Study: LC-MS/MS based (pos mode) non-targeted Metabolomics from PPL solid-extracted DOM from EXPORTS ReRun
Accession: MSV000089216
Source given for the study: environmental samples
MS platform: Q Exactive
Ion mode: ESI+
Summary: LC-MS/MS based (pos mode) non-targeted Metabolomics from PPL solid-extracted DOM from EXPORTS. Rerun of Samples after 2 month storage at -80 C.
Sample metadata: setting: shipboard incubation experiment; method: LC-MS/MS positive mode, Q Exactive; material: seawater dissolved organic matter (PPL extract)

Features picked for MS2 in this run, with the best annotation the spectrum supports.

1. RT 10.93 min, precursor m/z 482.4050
52.045  4
53.070  3
57.071  6 C4H9+
74.097  35
82.065  3
89.060  100
133.086  47
177.112  9
195.121  4
217.264  30
260.164  4
283.174  10
303.329  8
Annotation: Composition C25H56NO7+; not identified further. Likely class: Organooxygen compounds.

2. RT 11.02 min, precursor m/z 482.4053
57.071  5 C4H9+
74.097  37
79.972  4
89.060  100
133.086  48
177.112  10
196.194  4
218.025  14
218.053  16
283.175  8
303.315  6
440.103  4
Annotation: Composition C25H56NO7+; not identified further. Likely class: Organooxygen compounds.

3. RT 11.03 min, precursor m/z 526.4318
57.071  12 C4H9+
74.097  99
89.060  100
133.086  56
144.853  4
177.112  11
220.101  20
327.200  7
396.823  5
Annotation: Composition C27H60NO8+; not identified further.

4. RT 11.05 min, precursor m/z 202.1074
73.029  100 C3H5O2+
84.081  4
130.086  41 C6H12NO2+ (loss of C3H4O2)
156.102  3
161.082  3
202.107  41 precursor
Annotation: Composition C9H16NO4+; not identified further. Likely class: Carboxylic acids and derivatives.

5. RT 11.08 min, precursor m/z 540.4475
57.070  14 C4H9+
73.029  8 C3H5O2+
74.097  59
89.060  100
133.086  54
177.113  12
303.328  16
504.500  7
Annotation: Composition C28H62NO8+; not identified further. Likely class: Organooxygen compounds.

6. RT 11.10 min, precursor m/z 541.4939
57.070  11 C4H9+
74.097  100 C4H12N+
89.060  11
109.102  3
133.086  7
154.123  17 C9H16NO+
172.133  41 C9H18NO2+
173.926  3
217.972  20
513.238  3
Annotation: Formula C32H64N2O4 ([M+H]+), rings plus double bonds: 2. No structure assigned.

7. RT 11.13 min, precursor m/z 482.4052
57.071  7 C4H9+
74.097  33
89.060  100
133.086  58
177.112  8
283.174  11
Annotation: Composition C25H56NO7+; not identified further. Likely class: Organooxygen compounds.

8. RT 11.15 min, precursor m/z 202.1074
73.029  100 C3H5O2+
84.081  3
130.086  48 C6H12NO2+ (loss of C3H4O2)
156.102  2
202.107  42 precursor
Annotation: Composition C9H16NO4+; not identified further. Likely class: Carboxylic acids and derivatives.

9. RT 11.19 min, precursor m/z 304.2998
57.071  2
58.066  27 C3H8N+
80.050  8 C5H6N+
80.948  3
91.055  74 C7H7+
212.237  31 C14H30N+ (loss of C7H8)
304.300  100 precursor
Annotation: Benzododecinium, CCCCCCCCCCCC[N+](C)(C)Cc1ccccc1 or a close isomer (C21H38N, [M]+).
Chance of each structure for C21H38N [M]+: Benzododecinium, CCCCCCCCCCCC[N+](C)(C)Cc1ccccc1, p=0.97; something else, p=0.03

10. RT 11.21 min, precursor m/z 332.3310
58.066  40 C3H8N+
74.097  2
80.948  3
91.055  88 C7H7+
168.797  2
171.952  2
240.268  42 C16H34N+ (loss of C7H8)
303.322  4
332.331  100 precursor
Annotation: Benzyl-dimethyl-tetradecylammonium, CCCCCCCCCCCCCC[N+](C)(C)Cc1ccccc1 or a close isomer (C23H42N, [M]+).
Chance of each structure for C23H42N [M]+: Benzyl-dimethyl-tetradecylammonium, CCCCCCCCCCCCCC[N+](C)(C)Cc1ccccc1, p=0.48; something else, p=0.52

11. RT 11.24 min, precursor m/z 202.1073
73.029  100 C3H5O2+
84.081  3
130.086  45 C6H12NO2+ (loss of C3H4O2)
202.107  46 precursor
Annotation: Composition C9H16NO4+; not identified further.

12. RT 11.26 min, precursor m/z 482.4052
57.071  5 C4H9+
74.097  29
89.060  100
108.062  5
120.115  5
126.091  5
127.095  6
133.086  40
177.112  8
219.763  19
283.175  11 C12H27O7+
283.949  5
303.336  8
355.982  5
358.382  6
Annotation: Composition C25H56NO7+; not identified further. Likely class: Organooxygen compounds.

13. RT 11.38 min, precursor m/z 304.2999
57.070  4 C4H9+
58.066  13 C3H8N+
62.982  2
71.086  2 C5H11+
76.073  1
80.050  23 C5H6N+
80.948  4
82.945  2
85.102  2 C6H13+
91.055  35 C7H7+
129.988  3
138.902  1
212.237  15 C14H30N+ (loss of C7H8)
304.300  100 precursor
Annotation: Composition C21H38N+; not identified further.

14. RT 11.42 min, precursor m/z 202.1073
73.029  100 C3H5O2+
84.081  3
130.086  45 C6H12NO2+ (loss of C3H4O2)
156.103  2
202.107  43 precursor
Annotation: Composition C9H16NO4+; not identified further. Likely class: Carboxylic acids and derivatives.

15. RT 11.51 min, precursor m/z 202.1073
73.029  100 C3H5O2+
84.081  3
130.086  47 C6H12NO2+ (loss of C3H4O2)
156.102  3
202.107  42 precursor
Annotation: Composition C9H16NO4+; not identified further. Likely class: Carboxylic acids and derivatives.

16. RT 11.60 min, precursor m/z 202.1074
73.029  100 C3H5O2+
84.081  3
130.086  45 C6H12NO2+ (loss of C3H4O2)
156.102  2
202.107  43 precursor
Annotation: Composition C9H16NO4+; not identified further. Likely class: Carboxylic acids and derivatives.

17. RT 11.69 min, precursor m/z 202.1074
73.029  100 C3H5O2+
84.081  3
130.086  47 C6H12NO2+ (loss of C3H4O2)
156.102  3
202.107  41 precursor
Annotation: Composition C9H16NO4+; not identified further.

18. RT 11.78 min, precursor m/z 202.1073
73.029  100 C3H5O2+
84.081  3
130.086  42 C6H12NO2+ (loss of C3H4O2)
156.102  2
202.107  41 precursor
Annotation: Composition C9H16NO4+; not identified further. Likely class: Carboxylic acids and derivatives.

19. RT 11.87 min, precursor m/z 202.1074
73.029  100 C3H5O2+
84.081  3
130.086  45 C6H12NO2+ (loss of C3H4O2)
156.102  3
202.107  42 precursor
Annotation: Composition C9H16NO4+; not identified further.

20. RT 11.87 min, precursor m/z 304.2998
57.070  6 C4H9+
58.066  5 C3H8N+
62.982  1
65.062  1
71.086  4 C5H11+
76.073  1
80.050  38 C5H6N+
80.948  2
85.102  1
90.977  1
91.055  11 C7H7+
129.988  3
212.237  4
304.300  100 precursor
Annotation: Cetylpyridinium, CCCCCCCCCCCCCCCC[n+]1ccccc1 or a close isomer (C21H38N, [M]+). Likely class: Pyridines and derivatives.
Chance of each structure for C21H38N [M]+: Cetylpyridinium, CCCCCCCCCCCCCCCC[n+]1ccccc1, p=0.91; something else, p=0.09

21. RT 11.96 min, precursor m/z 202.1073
73.029  100 C3H5O2+
84.081  3
130.086  46 C6H12NO2+ (loss of C3H4O2)
156.102  3
202.107  45 precursor
Annotation: Composition C9H16NO4+; not identified further. Likely class: Carboxylic acids and derivatives.

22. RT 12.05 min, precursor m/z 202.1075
73.029  100 C3H5O2+
84.081  4
130.086  47 C6H12NO2+ (loss of C3H4O2)
156.102  2
202.107  43 precursor
Annotation: Composition C9H16NO4+; not identified further. Likely class: Carboxylic acids and derivatives.
